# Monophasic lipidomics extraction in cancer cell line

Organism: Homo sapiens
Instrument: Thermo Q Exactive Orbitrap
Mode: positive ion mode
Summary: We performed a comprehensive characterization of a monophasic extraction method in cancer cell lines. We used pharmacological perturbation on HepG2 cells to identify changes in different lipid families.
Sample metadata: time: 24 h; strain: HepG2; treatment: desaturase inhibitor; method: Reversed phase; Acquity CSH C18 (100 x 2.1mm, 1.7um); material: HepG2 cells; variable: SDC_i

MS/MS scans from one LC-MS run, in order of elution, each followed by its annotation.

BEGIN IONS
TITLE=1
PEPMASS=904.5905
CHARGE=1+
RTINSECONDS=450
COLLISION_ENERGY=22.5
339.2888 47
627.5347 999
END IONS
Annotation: phosphatidylinositol; PI 38:4; C47H83O13P; [M+NH4]+.
Fragment ions: 627.5347 C41H71O4+; 339.2888 C21H39O3+

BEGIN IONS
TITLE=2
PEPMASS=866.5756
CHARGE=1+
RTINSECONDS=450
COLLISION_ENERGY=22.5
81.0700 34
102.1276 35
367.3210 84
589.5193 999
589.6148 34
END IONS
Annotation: Fragments are those of a phosphatidylinositol. Mass fits PI 35:2, C44H81O13P, as [M+NH4]+.
Fragment ions: 589.5193 C38H69O4+; 367.3210 C23H43O3+

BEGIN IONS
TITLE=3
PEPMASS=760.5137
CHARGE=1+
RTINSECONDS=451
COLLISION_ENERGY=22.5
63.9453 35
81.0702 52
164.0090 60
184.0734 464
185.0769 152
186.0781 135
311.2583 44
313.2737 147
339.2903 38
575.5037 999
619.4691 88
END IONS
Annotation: PS 34:2, C40H74NO10P, [M+H]+; phosphatidylserine by its class-specific fragments.
Fragment ions: 619.4691 C34H68O7P+ loss of C6H7NO3; 575.5037 C37H67O4+ loss of C3H8NO6P; 313.2737 C19H37O3+; 311.2583 C19H35O3+; 81.0702 C6H9+

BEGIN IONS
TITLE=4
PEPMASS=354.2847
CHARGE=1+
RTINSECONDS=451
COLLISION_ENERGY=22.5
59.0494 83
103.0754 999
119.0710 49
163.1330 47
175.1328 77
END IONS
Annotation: Ion C17H40NO6+, likely [M+NH4]+ of C17H36O6; structure open. Likely class: Organooxygen compounds.
Possible structures for C17H36O6 [M+NH4]+ (probability): 0.28 CCCCOCCOCCOCOCCOCCOCCCC; 0.72 not listed
Fragment ions: 175.1328 C9H19O3+ loss of C8H21NO3; 163.1330 C8H19O3+ loss of C9H21NO3; 119.0710 C5H11O3+; 103.0754 C5H11O2+; 59.0494 C3H7O+

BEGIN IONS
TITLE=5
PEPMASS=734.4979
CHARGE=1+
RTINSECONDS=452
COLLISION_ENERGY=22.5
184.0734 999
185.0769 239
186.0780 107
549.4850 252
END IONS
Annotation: Ion C38H73NO10P+, likely [M+H]+ of C38H72NO10P; structure open. Likely class: Glycerophospholipids.
Fragment ions: 549.4850 C35H65O4+ loss of C3H8NO6P; 184.0734 C5H15NO4P+

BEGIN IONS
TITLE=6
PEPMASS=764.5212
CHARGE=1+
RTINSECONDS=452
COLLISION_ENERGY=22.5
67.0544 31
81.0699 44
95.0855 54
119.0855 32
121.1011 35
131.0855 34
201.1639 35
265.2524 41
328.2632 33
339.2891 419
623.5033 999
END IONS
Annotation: [M+H]+ of PE 38:6, C43H74NO8P (rule-based lipid annotation). Sum composition; the individual chains are not resolved.
Fragment ions: 623.5033 C41H67O4+ loss of C2H8NO4P; 339.2891 C21H39O3+; 265.2524 C18H33O+; 95.0855 C7H11+; 81.0699 C6H9+

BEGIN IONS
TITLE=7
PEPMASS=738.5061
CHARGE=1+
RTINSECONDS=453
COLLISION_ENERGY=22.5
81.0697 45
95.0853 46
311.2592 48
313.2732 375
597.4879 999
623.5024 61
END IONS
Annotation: Lipid: PE 36:5 (C41H72NO8P, [M+H]+).
Fragment ions: 597.4879 C39H65O4+ loss of C2H8NO4P; 313.2732 C19H37O3+; 311.2592 C19H35O3+; 95.0853 C7H11+; 81.0697 C6H9+

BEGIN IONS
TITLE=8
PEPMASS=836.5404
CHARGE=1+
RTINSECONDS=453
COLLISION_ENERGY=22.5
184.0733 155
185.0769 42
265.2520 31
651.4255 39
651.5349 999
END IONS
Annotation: Lipid: PS 40:6 (C46H78NO10P, [M+H]+).

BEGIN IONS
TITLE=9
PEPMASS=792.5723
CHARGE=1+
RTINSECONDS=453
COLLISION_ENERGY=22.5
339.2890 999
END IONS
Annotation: Ion formula probably C42H83NO10P+.
Fragment ions: 339.2890 C21H39O3+

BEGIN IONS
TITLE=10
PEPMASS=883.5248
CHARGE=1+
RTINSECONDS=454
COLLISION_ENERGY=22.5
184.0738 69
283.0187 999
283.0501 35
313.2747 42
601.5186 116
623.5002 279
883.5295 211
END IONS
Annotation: Ion C45H81NaO13P+, likely [M+Na]+ of C45H81O13P; structure open. Likely class: Glycerophospholipids.
Fragment ions: 883.5295 C45H81NaO13P+ precursor; 313.2747 C19H37O3+; 283.0187 C6H13NaO9P+

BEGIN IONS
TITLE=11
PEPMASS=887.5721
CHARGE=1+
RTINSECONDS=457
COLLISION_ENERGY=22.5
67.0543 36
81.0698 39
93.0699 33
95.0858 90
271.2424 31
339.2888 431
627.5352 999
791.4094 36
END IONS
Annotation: Ion C47H84O13P+, likely [M+H]+ of C47H83O13P; structure open. Likely class: Glycerophospholipids.
Fragment ions: 627.5352 C41H71O4+; 339.2888 C21H39O3+; 95.0858 C7H11+

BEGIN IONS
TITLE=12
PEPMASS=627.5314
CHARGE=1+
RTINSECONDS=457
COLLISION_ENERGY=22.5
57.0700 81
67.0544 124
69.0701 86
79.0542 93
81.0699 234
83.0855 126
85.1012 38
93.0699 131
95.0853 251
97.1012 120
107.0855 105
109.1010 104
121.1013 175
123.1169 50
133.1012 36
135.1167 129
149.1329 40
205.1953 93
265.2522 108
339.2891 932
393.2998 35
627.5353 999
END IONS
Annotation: Ion C41H71O4+, likely [M+H-H2O]+ of C41H72O5; structure open. Likely class: Glycerolipids.
Fragment ions: 627.5353 C41H71O4+ precursor; 339.2891 C21H39O3+; 265.2522 C18H33O+; 205.1953 C15H25+; 149.1329 C11H17+; 135.1167 C10H15+; 123.1169 C9H15+; 121.1013 C9H13+; 109.1010 C8H13+; 107.0855 C8H11+; 97.1012 C7H13+; 95.0853 C7H11+; 93.0699 C7H9+; 85.1012 C6H13+; 83.0855 C6H11+; 81.0699 C6H9+; 79.0542 C6H7+; 69.0701 C5H9+; 67.0544 C5H7+; 57.0700 C4H9+

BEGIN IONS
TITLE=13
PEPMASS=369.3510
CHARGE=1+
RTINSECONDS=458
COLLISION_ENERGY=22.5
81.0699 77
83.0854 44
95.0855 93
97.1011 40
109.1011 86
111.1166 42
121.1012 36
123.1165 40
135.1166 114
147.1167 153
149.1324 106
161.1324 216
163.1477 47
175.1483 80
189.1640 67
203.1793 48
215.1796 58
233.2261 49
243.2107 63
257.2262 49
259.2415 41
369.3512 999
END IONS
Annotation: Ion formula C27H45+; adduct and structure open. Likely class: Steroids and steroid derivatives.
Fragment ions: 369.3512 C27H45+ precursor; 259.2415 C19H31+ loss of C8H14; 257.2262 C19H29+ loss of C8H16; 243.2107 C18H27+ loss of C9H18; 233.2261 C17H29+ loss of C10H16; 215.1796 C16H23+ loss of C11H22; 203.1793 C15H23+ loss of C12H22; 189.1640 C14H21+ loss of C13H24; 175.1483 C13H19+ loss of C14H26; 163.1477 C12H19+; 161.1324 C12H17+; 149.1324 C11H17+; 147.1167 C11H15+; 135.1166 C10H15+; 123.1165 C9H15+; 121.1012 C9H13+; 111.1166 C8H15+; 109.1011 C8H13+; 97.1011 C7H13+; 95.0855 C7H11+; 83.0854 C6H11+; 81.0699 C6H9+

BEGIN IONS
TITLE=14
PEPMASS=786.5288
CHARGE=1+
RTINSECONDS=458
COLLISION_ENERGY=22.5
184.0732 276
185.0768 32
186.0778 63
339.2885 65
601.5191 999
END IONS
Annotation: Lipid: PS 36:3 (C42H76NO10P, [M+H]+).
Fragment ions: 601.5191 C39H69O4+ loss of C3H8NO6P; 339.2885 C21H39O3+

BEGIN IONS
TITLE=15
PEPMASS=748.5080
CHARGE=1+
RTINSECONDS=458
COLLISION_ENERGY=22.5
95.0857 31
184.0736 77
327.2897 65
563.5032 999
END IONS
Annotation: Ion formula C39H75NO10P+; adduct and structure open. Likely class: Glycerophospholipids.
Fragment ions: 563.5032 C36H67O4+ loss of C3H8NO6P; 327.2897 C20H39O3+; 184.0736 C5H15NO4P+

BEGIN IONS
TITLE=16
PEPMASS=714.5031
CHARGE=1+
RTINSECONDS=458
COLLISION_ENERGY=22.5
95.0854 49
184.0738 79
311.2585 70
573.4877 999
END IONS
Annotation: Ion formula C39H73NO8P+; adduct and structure open. Likely class: Glycerophospholipids.
Fragment ions: 573.4877 C37H65O4+ loss of C2H8NO4P; 311.2585 C19H35O3+; 184.0738 C5H15NO4P+; 95.0854 C7H11+

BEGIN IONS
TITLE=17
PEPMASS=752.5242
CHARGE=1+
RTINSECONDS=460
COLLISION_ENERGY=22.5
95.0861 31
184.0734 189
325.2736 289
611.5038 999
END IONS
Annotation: Ion formula C42H75NO8P+; adduct and structure open. Likely class: Glycerophospholipids.
Fragment ions: 611.5038 C40H67O4+ loss of C2H8NO4P; 325.2736 C20H37O3+; 184.0734 C5H15NO4P+

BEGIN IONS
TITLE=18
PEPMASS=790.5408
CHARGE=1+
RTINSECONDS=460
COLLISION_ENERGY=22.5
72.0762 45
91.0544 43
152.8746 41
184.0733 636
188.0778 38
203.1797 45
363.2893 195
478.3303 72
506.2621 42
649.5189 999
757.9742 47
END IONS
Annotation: Ion formula C45H77NO8P+; adduct and structure open. Likely class: Glycerophospholipids.
Fragment ions: 649.5189 C43H69O4+ loss of C2H8NO4P; 363.2893 C23H39O3+; 203.1797 C15H23+; 184.0733 C5H15NO4P+; 91.0544 C7H7+

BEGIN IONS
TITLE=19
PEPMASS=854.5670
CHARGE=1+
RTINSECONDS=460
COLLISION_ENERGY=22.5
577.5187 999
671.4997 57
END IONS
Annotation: [M+Na]+ of PC 40:7, C48H82NO8P. Another ion of the same compound would help confirm this.

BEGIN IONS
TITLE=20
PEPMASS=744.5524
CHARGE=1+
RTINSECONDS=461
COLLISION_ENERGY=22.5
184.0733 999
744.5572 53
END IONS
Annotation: Ion C41H79NO8P+, likely [M+H]+ of C41H78NO8P; structure open. Likely class: Glycerophospholipids.
Fragment ions: 744.5572 C41H79NO8P+ precursor; 184.0733 C5H15NO4P+

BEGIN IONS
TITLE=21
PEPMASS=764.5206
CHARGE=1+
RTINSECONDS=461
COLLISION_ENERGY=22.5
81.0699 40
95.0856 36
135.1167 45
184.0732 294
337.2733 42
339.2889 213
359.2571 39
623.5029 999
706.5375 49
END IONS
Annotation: Ion formula C43H75NO8P+; adduct and structure open. Likely class: Glycerophospholipids.
Fragment ions: 623.5029 C41H67O4+ loss of C2H8NO4P; 339.2889 C21H39O3+; 337.2733 C21H37O3+; 184.0732 C5H15NO4P+; 135.1167 C10H15+

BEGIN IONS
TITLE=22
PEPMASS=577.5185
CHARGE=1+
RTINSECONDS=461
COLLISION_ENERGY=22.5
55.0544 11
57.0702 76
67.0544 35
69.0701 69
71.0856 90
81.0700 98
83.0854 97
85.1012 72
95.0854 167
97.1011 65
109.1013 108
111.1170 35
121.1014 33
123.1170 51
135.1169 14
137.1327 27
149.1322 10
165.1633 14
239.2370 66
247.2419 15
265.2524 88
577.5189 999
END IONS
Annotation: Ion formula C37H69O4+; adduct and structure open. Likely class: Glycerolipids.
Fragment ions: 577.5189 C37H69O4+ precursor; 265.2524 C18H33O+; 247.2419 C18H31+; 239.2370 C16H31O+; 165.1633 C12H21+; 149.1322 C11H17+; 137.1327 C10H17+; 135.1169 C10H15+; 123.1170 C9H15+; 121.1014 C9H13+; 111.1170 C8H15+; 109.1013 C8H13+; 97.1011 C7H13+; 95.0854 C7H11+; 85.1012 C6H13+; 83.0854 C6H11+; 81.0700 C6H9+; 71.0856 C5H11+; 69.0701 C5H9+; 67.0544 C5H7+; 57.0702 C4H9+; 55.0544 C4H7+

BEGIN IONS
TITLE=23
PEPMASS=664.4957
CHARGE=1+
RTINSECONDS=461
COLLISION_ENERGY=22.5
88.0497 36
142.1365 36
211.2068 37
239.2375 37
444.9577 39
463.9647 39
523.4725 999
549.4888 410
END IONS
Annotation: [M+H]+ of PE 30:0, C35H70NO8P.
Fragment ions: 523.4725 C33H63O4+ loss of C2H8NO4P

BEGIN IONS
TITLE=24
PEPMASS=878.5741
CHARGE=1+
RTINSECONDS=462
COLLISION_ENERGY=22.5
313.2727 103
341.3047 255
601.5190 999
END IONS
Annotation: [M+NH4]+ of PI 36:3, C45H81O13P (rule-based lipid annotation).
Fragment ions: 601.5190 C39H69O4+; 341.3047 C21H41O3+; 313.2727 C19H37O3+

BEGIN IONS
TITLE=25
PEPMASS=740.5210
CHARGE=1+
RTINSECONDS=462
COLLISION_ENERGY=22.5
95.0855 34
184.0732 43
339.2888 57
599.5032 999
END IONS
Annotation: Ion formula C41H75NO8P+; adduct and structure open. Likely class: Glycerophospholipids.
Fragment ions: 599.5032 C39H67O4+ loss of C2H8NO4P; 339.2888 C21H39O3+; 184.0732 C5H15NO4P+
